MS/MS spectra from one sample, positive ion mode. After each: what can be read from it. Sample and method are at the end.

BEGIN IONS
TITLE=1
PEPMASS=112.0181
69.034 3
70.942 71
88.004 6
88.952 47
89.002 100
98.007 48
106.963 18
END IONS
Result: No confident match or formula. Retention 4.9 min.

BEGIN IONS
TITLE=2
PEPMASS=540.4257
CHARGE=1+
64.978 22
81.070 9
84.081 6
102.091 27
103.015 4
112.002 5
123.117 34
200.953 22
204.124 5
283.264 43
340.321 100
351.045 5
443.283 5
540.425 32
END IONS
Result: Likely formula C31H57NO6 ([M+H]+, ion C31H58NO6+). Class: Fatty Acyls. Retention 7.4 min.
Ranked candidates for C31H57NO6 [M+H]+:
0.23 CCCCCCCCCCCCCCCC(=O)OCCN1C(C)(C)CC(OC(=O)CCC(=O)O)CC1(C)C (in silico)
0.77 not listed
Fragment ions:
540.425 precursor
340.321 C21H42NO2+
283.264 C18H35O2+
204.124 C9H18NO4+
123.117 C9H15+
102.091 C5H12NO+
84.081 C5H10N+
81.070 C6H9+

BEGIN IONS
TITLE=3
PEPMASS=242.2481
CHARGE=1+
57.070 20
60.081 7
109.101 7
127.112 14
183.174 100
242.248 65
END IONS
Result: Likely formula C15H32NO ([M]+, ion C15H32NO+). Retention 4.4 min.
Ranked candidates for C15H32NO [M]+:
0.20 CCCCCCCC(=O)CCCC[N+](C)(C)C (in silico)
0.80 not listed
Fragment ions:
242.248 precursor
183.174 C12H23O+ (loss of C3H9N)
127.112 C8H15O+
109.101 C8H13+
60.081 C3H10N+
57.070 C4H9+

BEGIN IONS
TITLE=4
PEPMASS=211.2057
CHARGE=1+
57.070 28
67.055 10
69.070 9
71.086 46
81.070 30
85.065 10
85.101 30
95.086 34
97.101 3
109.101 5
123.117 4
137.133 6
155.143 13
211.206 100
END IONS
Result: Ion formula C14H27O+; adduct and structure open. Class: Fatty Acyls. Retention 5.1 min.
Fragment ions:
211.206 precursor
155.143 C10H19O+ (loss of C4H8)
137.133 C10H17+ (loss of C4H10O)
123.117 C9H15+ (loss of C5H12O)
109.101 C8H13+
97.101 C7H13+
95.086 C7H11+
85.101 C6H13+
85.065 C5H9O+
81.070 C6H9+
71.086 C5H11+
69.070 C5H9+
67.055 C5H7+
57.070 C4H9+

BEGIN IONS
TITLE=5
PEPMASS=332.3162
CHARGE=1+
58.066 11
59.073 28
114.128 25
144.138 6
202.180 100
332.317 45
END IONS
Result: Ion formula C19H42NO3+; adduct and structure open. Retention 4.7 min.
Fragment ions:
332.317 precursor
202.180 C11H24NO2+
144.138 C8H18NO+
114.128 C7H16N+
58.066 C3H8N+

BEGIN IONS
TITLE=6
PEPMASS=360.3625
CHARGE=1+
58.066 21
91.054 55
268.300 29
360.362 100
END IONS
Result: Ion formula C25H46N+; adduct and structure open. Retention 7.9 min.
Fragment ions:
360.362 precursor
268.300 C18H38N+ (loss of C7H8)
91.054 C7H7+
58.066 C3H8N+

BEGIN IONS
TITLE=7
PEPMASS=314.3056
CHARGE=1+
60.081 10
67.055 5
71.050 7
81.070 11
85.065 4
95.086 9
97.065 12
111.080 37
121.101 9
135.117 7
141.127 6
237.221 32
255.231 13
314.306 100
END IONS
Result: Ion formula C19H40NO2+; adduct and structure open. Retention 4.7 min.
Fragment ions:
314.306 precursor
255.231 C16H31O2+ (loss of C3H9N)
237.221 C16H29O+ (loss of C3H11NO)
141.127 C9H17O+
135.117 C10H15+
121.101 C9H13+
111.080 C7H11O+
97.065 C6H9O+
95.086 C7H11+
85.065 C5H9O+
81.070 C6H9+
71.050 C4H7O+
67.055 C5H7+
60.081 C3H10N+

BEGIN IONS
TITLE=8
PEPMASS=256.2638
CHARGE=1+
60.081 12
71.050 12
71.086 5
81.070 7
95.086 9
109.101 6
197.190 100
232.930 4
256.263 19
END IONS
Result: Likely formula C16H34NO ([M]+, ion C16H34NO+). Retention 4.9 min.
Ranked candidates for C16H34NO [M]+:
0.19 CCCCCCCCCC(=O)CCC[N+](C)(C)C (in silico)
0.81 not listed
Fragment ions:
256.263 precursor
197.190 C13H25O+ (loss of C3H9N)
109.101 C8H13+
95.086 C7H11+
81.070 C6H9+
71.086 C5H11+
71.050 C4H7O+
60.081 C3H10N+

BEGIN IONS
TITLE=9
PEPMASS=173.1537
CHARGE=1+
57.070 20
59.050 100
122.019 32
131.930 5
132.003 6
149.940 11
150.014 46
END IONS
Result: Likely formula C10H20O2 ([M+H]+, ion C10H21O2+). Retention 4.6 min.
Ranked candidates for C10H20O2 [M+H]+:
0.44 Heptanal propyleneglycol acetal, CCCCCCC1OCC(C)O1
0.56 not listed
Fragment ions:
59.050 C3H7O+
57.070 C4H9+

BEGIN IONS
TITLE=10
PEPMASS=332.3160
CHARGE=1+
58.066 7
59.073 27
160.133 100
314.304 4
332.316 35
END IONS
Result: Tentative composition C19H42NO3+. Retention 5.4 min.
Fragment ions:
332.316 precursor
160.133 C8H18NO2+
58.066 C3H8N+

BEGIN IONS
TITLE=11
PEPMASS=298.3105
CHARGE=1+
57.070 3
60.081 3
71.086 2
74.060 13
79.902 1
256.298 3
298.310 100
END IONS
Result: Likely formula C19H39NO ([M+H]+, ion C19H40NO+). Class: Carboxylic acids and derivatives. Retention 8.9 min.
Fragment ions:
298.310 precursor
74.060 C3H8NO+
71.086 C5H11+
60.081 C3H10N+
57.070 C4H9+

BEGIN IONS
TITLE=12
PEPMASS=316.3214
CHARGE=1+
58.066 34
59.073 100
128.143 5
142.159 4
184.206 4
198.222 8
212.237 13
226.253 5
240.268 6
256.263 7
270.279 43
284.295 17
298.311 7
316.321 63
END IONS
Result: Ion formula C19H42NO2+; adduct and structure open. Retention 5.2 min.
Fragment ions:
316.321 precursor
298.311 C19H40NO+ (loss of H2O)
284.295 C18H38NO+ (loss of CH4O)
270.279 C17H36NO+ (loss of C2H6O)
256.263 C16H34NO+ (loss of C3H8O)
240.268 C16H34N+ (loss of C3H8O2)
226.253 C15H32N+ (loss of C4H10O2)
212.237 C14H30N+
198.222 C13H28N+
142.159 C9H20N+
128.143 C8H18N+
58.066 C3H8N+

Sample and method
Source given for the study: environmental samples
Mass spectrometer: Q Exactive
Sample: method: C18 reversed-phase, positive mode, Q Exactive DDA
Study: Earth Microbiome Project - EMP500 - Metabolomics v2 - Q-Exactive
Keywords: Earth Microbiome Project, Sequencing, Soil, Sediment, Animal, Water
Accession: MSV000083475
